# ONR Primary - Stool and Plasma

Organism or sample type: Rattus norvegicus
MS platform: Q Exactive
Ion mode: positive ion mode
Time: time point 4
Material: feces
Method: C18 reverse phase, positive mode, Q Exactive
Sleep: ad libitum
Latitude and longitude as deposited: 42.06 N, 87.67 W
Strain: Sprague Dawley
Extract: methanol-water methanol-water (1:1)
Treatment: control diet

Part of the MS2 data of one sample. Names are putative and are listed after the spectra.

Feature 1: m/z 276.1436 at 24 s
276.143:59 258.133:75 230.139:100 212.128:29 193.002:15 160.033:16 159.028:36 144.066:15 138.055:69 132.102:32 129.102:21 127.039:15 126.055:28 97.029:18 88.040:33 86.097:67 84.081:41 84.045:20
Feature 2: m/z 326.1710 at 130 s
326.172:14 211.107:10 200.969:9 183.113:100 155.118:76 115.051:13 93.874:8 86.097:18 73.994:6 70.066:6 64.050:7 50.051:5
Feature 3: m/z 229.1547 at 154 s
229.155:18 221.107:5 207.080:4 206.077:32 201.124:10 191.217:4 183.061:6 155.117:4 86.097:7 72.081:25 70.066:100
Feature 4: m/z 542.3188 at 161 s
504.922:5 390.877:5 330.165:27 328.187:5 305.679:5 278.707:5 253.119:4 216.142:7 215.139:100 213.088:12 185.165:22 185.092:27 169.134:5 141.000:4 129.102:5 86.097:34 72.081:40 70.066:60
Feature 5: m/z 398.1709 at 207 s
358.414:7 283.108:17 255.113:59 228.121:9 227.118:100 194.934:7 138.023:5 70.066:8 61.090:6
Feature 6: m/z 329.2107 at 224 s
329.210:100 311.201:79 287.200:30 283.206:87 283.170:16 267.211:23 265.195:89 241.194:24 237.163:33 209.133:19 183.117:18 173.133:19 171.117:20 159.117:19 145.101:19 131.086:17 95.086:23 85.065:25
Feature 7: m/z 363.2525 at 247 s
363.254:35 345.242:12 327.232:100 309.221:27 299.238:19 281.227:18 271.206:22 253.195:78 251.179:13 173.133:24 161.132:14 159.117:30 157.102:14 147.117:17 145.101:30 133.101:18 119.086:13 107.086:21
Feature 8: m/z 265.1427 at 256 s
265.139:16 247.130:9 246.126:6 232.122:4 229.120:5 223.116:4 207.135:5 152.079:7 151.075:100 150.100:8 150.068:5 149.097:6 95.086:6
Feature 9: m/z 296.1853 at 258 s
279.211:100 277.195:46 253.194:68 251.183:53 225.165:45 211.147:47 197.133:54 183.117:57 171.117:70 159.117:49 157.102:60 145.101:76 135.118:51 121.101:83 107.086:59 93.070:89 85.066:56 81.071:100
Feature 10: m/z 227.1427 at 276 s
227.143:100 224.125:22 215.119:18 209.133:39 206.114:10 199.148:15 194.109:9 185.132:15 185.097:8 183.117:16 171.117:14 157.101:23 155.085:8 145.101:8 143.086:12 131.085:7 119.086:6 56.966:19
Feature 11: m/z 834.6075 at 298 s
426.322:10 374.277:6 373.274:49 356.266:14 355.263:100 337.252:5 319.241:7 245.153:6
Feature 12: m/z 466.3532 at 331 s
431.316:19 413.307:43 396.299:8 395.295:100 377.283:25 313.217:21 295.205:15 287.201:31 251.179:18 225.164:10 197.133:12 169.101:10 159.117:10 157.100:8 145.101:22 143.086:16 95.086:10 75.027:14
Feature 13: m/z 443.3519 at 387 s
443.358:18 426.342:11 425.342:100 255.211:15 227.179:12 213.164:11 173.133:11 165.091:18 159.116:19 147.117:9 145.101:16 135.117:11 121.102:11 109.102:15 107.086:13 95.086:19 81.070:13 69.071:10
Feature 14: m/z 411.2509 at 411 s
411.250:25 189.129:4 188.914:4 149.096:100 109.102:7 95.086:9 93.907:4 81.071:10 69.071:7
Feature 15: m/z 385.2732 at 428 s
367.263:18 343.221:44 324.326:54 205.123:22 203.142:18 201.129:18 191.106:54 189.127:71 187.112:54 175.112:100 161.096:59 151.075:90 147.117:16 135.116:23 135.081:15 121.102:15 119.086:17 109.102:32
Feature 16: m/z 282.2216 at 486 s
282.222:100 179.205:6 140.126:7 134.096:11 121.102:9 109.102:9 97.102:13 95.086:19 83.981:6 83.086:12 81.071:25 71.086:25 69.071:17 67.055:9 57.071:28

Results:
1 (276.1436): Ion formula C12H22NO6+; adduct and structure open.
Peaks: 84.045 C4H6NO+ loss of C8H16O5; 84.081 C5H10N+ loss of C7H12O6; 86.097 C5H12N+ loss of C7H10O6; 88.040 C3H6NO2+ loss of C9H16O4; 97.029 C5H5O2+ loss of C7H17NO4; 126.055 C6H8NO2+ loss of C6H14O4; 127.039 C6H7O3+ loss of C6H15NO3; 132.102 C6H14NO2+ loss of C6H8O4; 138.055 C7H8NO2+ loss of C5H14O4; 144.066 C6H10NO3+ loss of C6H12O3; 212.128 C11H18NO3+ loss of CH2O2 + H2O; 230.139 C11H20NO4+ loss of CH2O2; 276.143 C12H22NO6+ precursor
Ranked candidates for C12H23NO7 [M+H-H2O]+: CC(C)CC(NC(C=O)C(O)C(O)C(O)CO)C(=O)O 25%; CC(C)CC(NCC(=O)C(O)C(O)C(O)CO)C(=O)O 6%; other 69%
2 (326.1710): Ion formula C15H24N3O5+; adduct and structure open.
Peaks: 70.066 C4H8N+; 86.097 C5H12N+; 115.051 C4H7N2O2+; 155.118 C8H15N2O+ loss of C7H9NO4; 183.113 C9H15N2O2+ loss of C6H9NO3; 326.172 C15H24N3O5+ precursor
3 (229.1547): Likely formula C11H20N2O3 ([M+H]+, ion C11H21N2O3+). Class: Carboxylic acids and derivatives.
Peaks: 70.066 C4H8N+ loss of C7H13NO3; 72.081 C4H10N+ loss of C7H11NO3; 86.097 C5H12N+ loss of C6H9NO3; 155.117 C8H15N2O+ loss of C3H6O2; 201.124 C9H17N2O3+ loss of C2H4; 229.155 C11H21N2O3+ precursor
Ranked candidates for C11H20N2O3 [M+H]+: Pro-ile, CCC(C)C(NC(=O)C1CCCN1)C(=O)O 13%; other 87%
4 (542.3188): Likely formula C25H43N5O8 ([M+H]+, ion C25H44N5O8+). Class: Polypeptides.
Peaks: 70.066 C4H8N+; 72.081 C4H10N+; 86.097 C5H12N+; 129.102 C6H13N2O+; 169.134 C9H17N2O+; 185.092 C8H13N2O3+; 185.165 C10H21N2O+; 213.088 C9H13N2O4+; 215.139 C10H19N2O3+; 253.119 C12H17N2O4+; 328.187 C15H26N3O5+
Ranked candidates for C25H43N5O8 [M+H]+: CCC(C)C(NC(=O)C(N)C(C)C)C(=O)NC(CC(=O)O)C(=O)N1CCCC1C(=O)NC(C(=O)O)C(C)C (in silico) 6%; CC(C)CC(NC(=O)C(N)C(C)C)C(=O)NC(CC(=O)O)C(=O)N1CCCC1C(=O)NC(C(=O)O)C(C)C (in silico) 4%; other 90%
5 (398.1709): Likely formula C21H23N3O5 ([M+H]+, ion C21H24N3O5+).
Peaks: 70.066 C4H8N+; 227.118 C14H15N2O+ loss of C7H9NO4; 255.113 C15H15N2O2+ loss of C6H9NO3; 283.108 C16H15N2O3+ loss of C5H9NO2
6 (329.2107): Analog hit: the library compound | CC1(C(=O)O)CCCC2(C)C1CCC13CC(CCC21)C1(CO)OC31 | [M+H-H2O]+ | delta +12.0000 | +C. Ion formula C21H29O3+. Treat the relationship as a lead only.
Peaks: 95.086 C7H11+; 131.086 C10H11+ loss of C11H18O3; 145.101 C11H13+ loss of C10H16O3; 159.117 C12H15+ loss of C9H14O3; 171.117 C13H15+ loss of C8H14O3; 173.133 C13H17+ loss of C8H12O3; 183.117 C14H15+ loss of C7H14O3; 209.133 C16H17+ loss of C5H12O3; 237.163 C18H21+ loss of C3H8O3; 265.195 C20H25+ loss of CH2O2 + H2O; 283.206 C20H27O+ loss of CH2O2; 311.201 C21H27O2+ loss of H2O; 329.210 C21H29O3+ precursor
7 (363.2525): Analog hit: Nor-3k, 7a-COOH | CC(CC(=O)O)C1CCC2C3C(O)CC4CC(=O)CCC4(C)C3CCC12C | [M+H]+ | delta -14.0157 | -CH2. So [M+H]+ of C22H34O4. The formula is firmer than the structure.
Peaks: 107.086 C8H11+; 119.086 C9H11+; 133.101 C10H13+; 145.101 C11H13+; 157.102 C12H13+; 159.117 C12H15+; 173.133 C13H17+ loss of C9H18O4; 253.195 C19H25+ loss of C3H10O4; 271.206 C19H27O+ loss of C3H8O3; 281.227 C21H29+ loss of CH6O4; 299.238 C21H31O+ loss of CH2O2 + H2O; 309.221 C22H29O+ loss of 3 H2O; 327.232 C22H31O2+ loss of 2 H2O; 345.242 C22H33O3+ loss of H2O; 363.254 C22H35O4+ precursor
8 (265.1427): Likely formula C15H20O4 ([M+H]+, ion C15H21O4+).
Peaks: 95.086 C7H11+ loss of C8H10O4; 149.097 C10H13O+ loss of C5H8O3; 151.075 C9H11O2+ loss of C6H10O2
Ranked candidates for C15H20O4 [M+H]+: Gamma-CEHC, Cc1c(O)cc2c(c1C)OC(C)(CCC(=O)O)CC2 30%; Cc1cc(O)c(C)c2c1OC(C)(CCC(=O)O)CC2 19%; Cc1cc2c(c(C)c1O)CC(CC(=O)O)C(C)(C)O2 14%; Cc1cc2c(c(C)c1O)CCC(C)(CCC(=O)O)O2 5%; other 32%
9 (296.1853): Ion formula C16H26NO4+; adduct and structure open.
Peaks: 81.071 C6H9+; 85.066 C5H9O+; 93.070 C7H9+; 107.086 C8H11+ loss of C8H15NO4; 121.101 C9H13+ loss of C7H13NO4; 135.118 C10H15+ loss of C6H11NO4; 145.101 C11H13+ loss of C5H13NO4; 157.102 C12H13+ loss of C4H13NO4; 159.117 C12H15+ loss of C4H11NO4; 171.117 C13H15+ loss of C3H11NO4; 183.117 C14H15+ loss of C2H11NO4; 197.133 C15H17+ loss of CH9NO4
10 (227.1427): Ion formula C16H19O+; adduct and structure open.
Peaks: 119.086 C9H11+ loss of C7H8O; 131.085 C10H11+ loss of C6H8O; 143.086 C11H11+ loss of C5H8O; 145.101 C11H13+ loss of C5H6O; 155.085 C12H11+ loss of C4H8O; 157.101 C12H13+ loss of C4H6O; 171.117 C13H15+ loss of C3H4O; 183.117 C14H15+ loss of C2H4O; 185.097 C13H13O+ loss of C3H6; 185.132 C14H17+ loss of C2H2O; 194.109 C15H14+•; 199.148 C15H19+ loss of CO; 209.133 C16H17+ loss of H2O; 227.143 C16H19O+ precursor
11 (834.6075): Ion formula C48H84NO10+; adduct and structure open.
Peaks: 245.153 C16H21O2+; 355.263 C24H35O2+; 373.274 C24H37O3+; 426.322 C24H44NO5+
12 (466.3532): Likely formula C27H44O5 ([M+NH4]+, ion C27H48NO5+). Class: Steroids and steroid derivatives.
Peaks: 95.086 C7H11+; 143.086 C11H11+; 145.101 C11H13+; 159.117 C12H15+; 169.101 C13H13+; 197.133 C15H17+; 225.164 C17H21+; 251.179 C19H23+; 395.295 C27H39O2+ loss of H9NO3; 413.307 C27H41O3+ loss of 2 H2O + NH3; 431.316 C27H43O4+ loss of H2O + NH3
Ranked candidates for C27H44O5 [M+NH4]+: 3alpha,12alpha-Dihydroxy-7-oxo-5beta-cholestan-26-oic acid, CC(CCCC(C)C1CCC2C3C(=O)CC4CC(O)CCC4(C)C3CC(O)C12C)C(=O)O 8%; CC(C)CC1(O)CC(C)C2C1C(=O)C1C3C(O)C(O)C4CC(O)CCC4(C)C3CCC12C 4%; C=CCC1C(O)C2C(CC(O)C3(C)C(C(C)CCC(=O)O)CCC23)C2(C)CCC(O)CC12 3%; other 85%
13 (443.3519): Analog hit: 22R-hydroxycholesterol (LMST01010086) | CC(C)CCC(O)C(C)C1CCC2C3CC=C4CC(O)CCC4(C)C3CCC12C | [M+H-H2O]+ | delta +58.0055 | +C2H2O2. That gives C29H47O3+. The scaffold is a hypothesis.
Peaks: 69.071 C5H9+; 81.070 C6H9+; 95.086 C7H11+; 107.086 C8H11+; 109.102 C8H13+; 121.102 C9H13+; 135.117 C10H15+; 145.101 C11H13+; 147.117 C11H15+; 165.091 C10H13O2+; 173.133 C13H17+; 213.164 C16H21+; 227.179 C17H23+; 255.211 C19H27+ loss of C10H20O3; 425.342 C29H45O2+ loss of H2O; 443.358 C29H47O3+ precursor
14 (411.2509): Ion formula C24H36NaO4+; adduct and structure open. This ion alone may not settle the call.
Peaks: 69.071 C5H9+; 81.071 C6H9+; 95.086 C7H11+; 109.102 C8H13+; 149.096 C10H13O+; 189.129 C13H17O+; 411.250 C24H36NaO4+ precursor
15 (385.2732): Best ion formula, uncertain: C25H37O3+.
Peaks: 109.102 C8H13+; 119.086 C9H11+; 121.102 C9H13+; 135.081 C9H11O+; 135.116 C10H15+; 147.117 C11H15+; 151.075 C9H11O2+; 161.096 C11H13O+; 175.112 C12H15O+; 187.112 C13H15O+ loss of C12H22O2; 189.127 C13H17O+ loss of C12H20O2; 191.106 C12H15O2+ loss of C13H22O; 201.129 C14H17O+ loss of C11H20O2; 205.123 C13H17O2+ loss of C12H20O; 367.263 C25H35O2+ loss of H2O
16 (282.2216): Ion formula C20H28N+; adduct and structure open.
Peaks: 57.071 C4H9+; 67.055 C5H7+; 69.071 C5H9+; 71.086 C5H11+; 81.071 C6H9+; 83.086 C6H11+ loss of C14H17N; 95.086 C7H11+ loss of C13H17N; 97.102 C7H13+ loss of C13H15N; 109.102 C8H13+ loss of C12H15N; 121.102 C9H13+ loss of C11H15N; 134.096 C9H12N+ loss of C11H16; 282.222 C20H28N+ precursor
